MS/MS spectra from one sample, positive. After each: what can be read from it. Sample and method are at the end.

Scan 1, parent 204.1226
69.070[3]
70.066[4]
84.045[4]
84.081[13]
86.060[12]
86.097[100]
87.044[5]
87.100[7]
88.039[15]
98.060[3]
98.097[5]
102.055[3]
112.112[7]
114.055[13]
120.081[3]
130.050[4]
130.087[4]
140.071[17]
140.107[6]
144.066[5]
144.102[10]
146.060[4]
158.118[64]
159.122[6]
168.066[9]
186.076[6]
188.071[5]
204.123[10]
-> Composition C9H18NO4+; not identified further. Class: Carboxylic acids and derivatives. RT = 0.4 min

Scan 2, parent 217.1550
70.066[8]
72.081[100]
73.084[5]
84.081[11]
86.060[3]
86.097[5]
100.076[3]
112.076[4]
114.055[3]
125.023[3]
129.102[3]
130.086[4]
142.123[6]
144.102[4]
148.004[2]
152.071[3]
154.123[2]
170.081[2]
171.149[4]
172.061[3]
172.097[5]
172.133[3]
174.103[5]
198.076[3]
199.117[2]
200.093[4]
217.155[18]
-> C10H21N2O3+; most likely C10H20N2O3 as [M+H]+. No structure assigned. RT = 0.4 min

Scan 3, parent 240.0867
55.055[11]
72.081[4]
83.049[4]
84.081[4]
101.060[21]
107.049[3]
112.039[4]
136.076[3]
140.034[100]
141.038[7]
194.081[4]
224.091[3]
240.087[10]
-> C11H14NO5+; most likely C11H13NO5 as [M+H]+. No structure assigned. Class: Pyridines and derivatives. RT = 0.4 min

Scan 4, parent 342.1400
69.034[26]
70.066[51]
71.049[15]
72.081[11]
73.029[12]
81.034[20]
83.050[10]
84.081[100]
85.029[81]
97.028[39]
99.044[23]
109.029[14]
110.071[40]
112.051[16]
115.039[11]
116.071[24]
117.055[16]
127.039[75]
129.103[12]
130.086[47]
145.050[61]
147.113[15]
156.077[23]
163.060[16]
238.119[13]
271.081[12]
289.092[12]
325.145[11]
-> Composition C12H24NO10+; not identified further. RT = 0.3 min

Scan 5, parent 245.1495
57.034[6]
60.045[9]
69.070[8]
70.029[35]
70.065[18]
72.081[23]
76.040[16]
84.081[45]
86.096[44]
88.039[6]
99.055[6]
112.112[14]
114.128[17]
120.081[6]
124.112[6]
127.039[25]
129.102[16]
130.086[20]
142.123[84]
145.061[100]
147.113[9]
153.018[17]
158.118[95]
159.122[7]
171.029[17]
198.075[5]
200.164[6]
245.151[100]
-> C11H21N2O4+; most likely C11H20N2O4 as [M+H]+. No structure assigned. RT = 1.1 min

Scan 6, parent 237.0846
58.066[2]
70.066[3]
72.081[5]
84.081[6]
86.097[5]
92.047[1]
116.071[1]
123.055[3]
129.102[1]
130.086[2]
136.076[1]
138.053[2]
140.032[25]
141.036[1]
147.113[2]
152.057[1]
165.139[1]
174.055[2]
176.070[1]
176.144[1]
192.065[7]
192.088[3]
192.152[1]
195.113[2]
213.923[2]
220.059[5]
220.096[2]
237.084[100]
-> C9H14N2NaO4+; most likely C9H14N2O4 as [M+Na]+. No structure assigned. Class: Carboxylic acids and derivatives. RT = 0.5 min.
Structure candidates for C9H14N2O4 [M+Na]+, most likely first: NC(=O)CCC(=O)N1CCCC1C(=O)O (in silico): 0.10; CC(NC=O)C(=O)N1CCCC1C(=O)O (in silico): 0.04; 1-(2-acetamidoacetyl)pyrrolidine-2-carboxylic acid, CC(=O)NCC(=O)N1CCCC1C(=O)O: 0.04; other: 0.82

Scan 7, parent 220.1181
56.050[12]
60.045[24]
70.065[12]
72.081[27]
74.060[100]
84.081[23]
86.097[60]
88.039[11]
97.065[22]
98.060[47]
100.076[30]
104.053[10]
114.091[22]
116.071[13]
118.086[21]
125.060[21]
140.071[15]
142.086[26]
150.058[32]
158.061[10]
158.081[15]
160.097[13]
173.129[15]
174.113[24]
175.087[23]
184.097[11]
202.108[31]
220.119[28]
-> C9H18NO5+; most likely C9H17NO5 as [M+H]+. No structure assigned. RT = 0.4 min

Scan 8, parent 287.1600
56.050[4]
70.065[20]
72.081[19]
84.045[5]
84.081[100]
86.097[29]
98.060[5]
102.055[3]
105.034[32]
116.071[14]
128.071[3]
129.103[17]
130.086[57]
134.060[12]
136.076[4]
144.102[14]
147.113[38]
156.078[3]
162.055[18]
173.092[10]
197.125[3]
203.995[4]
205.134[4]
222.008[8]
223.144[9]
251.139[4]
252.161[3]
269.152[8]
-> C13H23N2O5+; most likely C13H22N2O5 as [M+H]+. No structure assigned. Class: Carboxylic acids and derivatives. RT = 0.8 min

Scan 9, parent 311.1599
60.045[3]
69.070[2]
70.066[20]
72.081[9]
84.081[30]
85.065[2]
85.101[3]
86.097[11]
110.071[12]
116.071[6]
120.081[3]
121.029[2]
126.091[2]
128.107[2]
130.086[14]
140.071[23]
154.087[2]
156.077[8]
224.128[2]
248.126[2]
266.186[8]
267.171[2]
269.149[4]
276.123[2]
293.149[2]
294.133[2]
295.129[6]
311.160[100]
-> Tentative composition C15H23N2O5+. RT = 1.0 min

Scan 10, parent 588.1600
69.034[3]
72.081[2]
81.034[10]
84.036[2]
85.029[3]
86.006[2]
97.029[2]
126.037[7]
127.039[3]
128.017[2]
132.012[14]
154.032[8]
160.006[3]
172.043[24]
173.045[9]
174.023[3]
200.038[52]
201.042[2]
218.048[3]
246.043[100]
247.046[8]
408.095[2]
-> Not annotated. RT = 0.6 min

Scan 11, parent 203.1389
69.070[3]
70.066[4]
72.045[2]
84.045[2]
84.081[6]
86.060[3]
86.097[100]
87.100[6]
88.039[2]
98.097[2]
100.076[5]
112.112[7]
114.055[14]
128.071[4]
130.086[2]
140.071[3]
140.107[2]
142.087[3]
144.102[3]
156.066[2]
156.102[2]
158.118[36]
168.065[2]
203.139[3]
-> C9H19N2O3+; most likely C9H18N2O3 as [M+H]+. No structure assigned. Class: Carboxylic acids and derivatives. RT = 0.4 min.
Structure candidates for C9H18N2O3 [M+H]+, most likely first: Leu-ala, CC(C)CC(N)C(=O)NC(C)C(=O)O: 0.22; H-ile-ala-oh, CCC(C)C(N)C(=O)NC(C)C(=O)O: 0.06; other: 0.72

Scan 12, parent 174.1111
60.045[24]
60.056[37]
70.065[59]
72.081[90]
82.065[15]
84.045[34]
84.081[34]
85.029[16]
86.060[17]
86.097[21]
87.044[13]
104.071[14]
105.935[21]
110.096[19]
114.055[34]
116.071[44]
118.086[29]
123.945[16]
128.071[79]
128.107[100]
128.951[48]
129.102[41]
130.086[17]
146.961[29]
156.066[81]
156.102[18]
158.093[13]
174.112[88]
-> C8H16NO3+; most likely C8H15NO3 as [M+H]+. No structure assigned. RT = 0.4 min

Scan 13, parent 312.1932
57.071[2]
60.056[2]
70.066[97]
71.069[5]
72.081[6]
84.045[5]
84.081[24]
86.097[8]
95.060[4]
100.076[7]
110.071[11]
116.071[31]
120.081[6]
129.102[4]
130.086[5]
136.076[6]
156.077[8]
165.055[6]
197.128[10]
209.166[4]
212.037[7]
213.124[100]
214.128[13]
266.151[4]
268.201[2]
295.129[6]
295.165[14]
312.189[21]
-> C15H26N3O4+; most likely C15H25N3O4 as [M+H]+. No structure assigned. RT = 0.6 min.
Structure candidates for C15H25N3O4 [M+H]+, most likely first: NCCCCC(=O)N1CCCC1C(=O)N1CCCC1C(=O)O (in silico): 0.16; Val-pro-pro, CC(C)C(N)C(=O)N1CCCC1C(=O)N1CCCC1C(=O)O: 0.08; other: 0.76

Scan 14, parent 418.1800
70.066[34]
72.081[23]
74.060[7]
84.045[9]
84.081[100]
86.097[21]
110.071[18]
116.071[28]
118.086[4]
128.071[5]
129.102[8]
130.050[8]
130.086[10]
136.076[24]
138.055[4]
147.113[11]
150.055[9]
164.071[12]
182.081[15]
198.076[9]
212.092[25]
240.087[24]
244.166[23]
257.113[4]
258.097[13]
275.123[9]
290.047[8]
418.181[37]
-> C17H28N3O9+; most likely C17H27N3O9 as [M+H]+. No structure assigned. Class: Carboxylic acids and derivatives. RT = 0.5 min

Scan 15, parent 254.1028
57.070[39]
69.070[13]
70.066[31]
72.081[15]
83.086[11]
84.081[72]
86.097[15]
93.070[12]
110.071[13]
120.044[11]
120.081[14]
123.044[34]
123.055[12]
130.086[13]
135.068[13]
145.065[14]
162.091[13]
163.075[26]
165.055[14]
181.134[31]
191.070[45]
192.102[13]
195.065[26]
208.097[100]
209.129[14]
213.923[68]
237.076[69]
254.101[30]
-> Tentative composition C12H16NO5+. Class: Carboxylic acids and derivatives. RT = 1.0 min

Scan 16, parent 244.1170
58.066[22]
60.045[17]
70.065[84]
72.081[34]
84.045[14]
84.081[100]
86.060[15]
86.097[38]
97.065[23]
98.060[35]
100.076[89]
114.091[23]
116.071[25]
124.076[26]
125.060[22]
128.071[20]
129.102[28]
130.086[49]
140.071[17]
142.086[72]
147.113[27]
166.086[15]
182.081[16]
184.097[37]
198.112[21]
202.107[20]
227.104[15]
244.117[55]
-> C11H18NO5+; most likely C11H17NO5 as [M+H]+. No structure assigned. RT = 0.4 min

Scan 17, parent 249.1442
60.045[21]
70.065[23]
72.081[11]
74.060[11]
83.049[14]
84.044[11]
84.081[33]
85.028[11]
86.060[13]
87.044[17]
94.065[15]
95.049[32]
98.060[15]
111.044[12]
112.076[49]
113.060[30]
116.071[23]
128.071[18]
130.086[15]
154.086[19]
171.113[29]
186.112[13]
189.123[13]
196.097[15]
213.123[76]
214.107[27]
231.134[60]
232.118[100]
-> C10H21N2O5+; most likely C10H20N2O5 as [M+H]+. No structure assigned. RT = 0.3 min

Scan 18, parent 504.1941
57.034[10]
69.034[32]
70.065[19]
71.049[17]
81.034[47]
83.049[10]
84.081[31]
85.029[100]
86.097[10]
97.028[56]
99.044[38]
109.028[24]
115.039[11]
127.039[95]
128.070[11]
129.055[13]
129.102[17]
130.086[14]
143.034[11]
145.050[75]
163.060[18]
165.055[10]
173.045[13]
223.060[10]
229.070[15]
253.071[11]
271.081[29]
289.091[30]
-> Composition C18H34NO15+; not identified further. Class: Organooxygen compounds. RT = 0.3 min

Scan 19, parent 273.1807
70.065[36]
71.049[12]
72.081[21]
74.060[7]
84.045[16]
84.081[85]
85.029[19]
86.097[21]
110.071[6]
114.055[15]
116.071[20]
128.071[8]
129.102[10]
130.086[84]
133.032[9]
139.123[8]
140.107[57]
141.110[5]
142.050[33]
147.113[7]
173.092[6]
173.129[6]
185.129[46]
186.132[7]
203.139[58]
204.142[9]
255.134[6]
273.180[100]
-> C13H25N2O4+; most likely C13H24N2O4 as [M+H]+. No structure assigned. Class: Carboxylic acids and derivatives. RT = 0.5 min.
Structure candidates for C13H24N2O4 [M+H]+, most likely first: CCCC(=O)NC(CCCCNC(=O)CC)C(=O)O (in silico): 0.10; CCCC(=O)NCCCCC(NC(=O)CC)C(=O)O (in silico): 0.05; other: 0.85

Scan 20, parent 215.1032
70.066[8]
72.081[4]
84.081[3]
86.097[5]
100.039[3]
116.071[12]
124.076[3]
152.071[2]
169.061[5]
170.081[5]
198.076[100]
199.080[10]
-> C9H15N2O4+; most likely C9H14N2O4 as [M+H]+. No structure assigned. Class: Carboxylic acids and derivatives. RT = 0.5 min.
Structure candidates for C9H14N2O4 [M+H]+, most likely first: NC(=O)CCC(=O)N1CCCC1C(=O)O (in silico): 0.22; other: 0.78

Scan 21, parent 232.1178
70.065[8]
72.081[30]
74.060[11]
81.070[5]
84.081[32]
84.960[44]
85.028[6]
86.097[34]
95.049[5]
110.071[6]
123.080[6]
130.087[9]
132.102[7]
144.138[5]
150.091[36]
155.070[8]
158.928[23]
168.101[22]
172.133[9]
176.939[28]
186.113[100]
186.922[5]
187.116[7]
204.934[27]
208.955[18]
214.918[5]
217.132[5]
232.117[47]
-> C10H18NO5+; most likely C10H17NO5 as [M+H]+. No structure assigned. Class: Carboxylic acids and derivatives. RT = 1.0 min

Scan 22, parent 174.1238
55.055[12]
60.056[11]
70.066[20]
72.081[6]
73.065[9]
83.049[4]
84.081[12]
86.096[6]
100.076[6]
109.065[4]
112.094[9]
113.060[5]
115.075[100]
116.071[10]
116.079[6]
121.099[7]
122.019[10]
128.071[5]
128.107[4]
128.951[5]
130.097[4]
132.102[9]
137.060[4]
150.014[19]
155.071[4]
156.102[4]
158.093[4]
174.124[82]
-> C7H16N3O2+; most likely C7H15N3O2 as [M+H]+. No structure assigned. RT = 0.6 min

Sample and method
Sample origin: Mus musculus
MS platform: Q Exactive
Preparation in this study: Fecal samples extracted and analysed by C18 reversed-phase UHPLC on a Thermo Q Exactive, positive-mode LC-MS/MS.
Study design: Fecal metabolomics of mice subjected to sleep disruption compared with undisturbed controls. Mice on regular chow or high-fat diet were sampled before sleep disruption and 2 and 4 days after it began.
Time: before sleep disruption
Medium: regular chow diet
Latitude and longitude as deposited: 42.06 N, 87.67 W
Strain: C57BL/6N
Material: feces
Treatment: sleep disruption
Method: C18 RP UHPLC, Q Exactive, positive mode
Data set: ONR MouseStudy
Keywords: Sleep Disruption
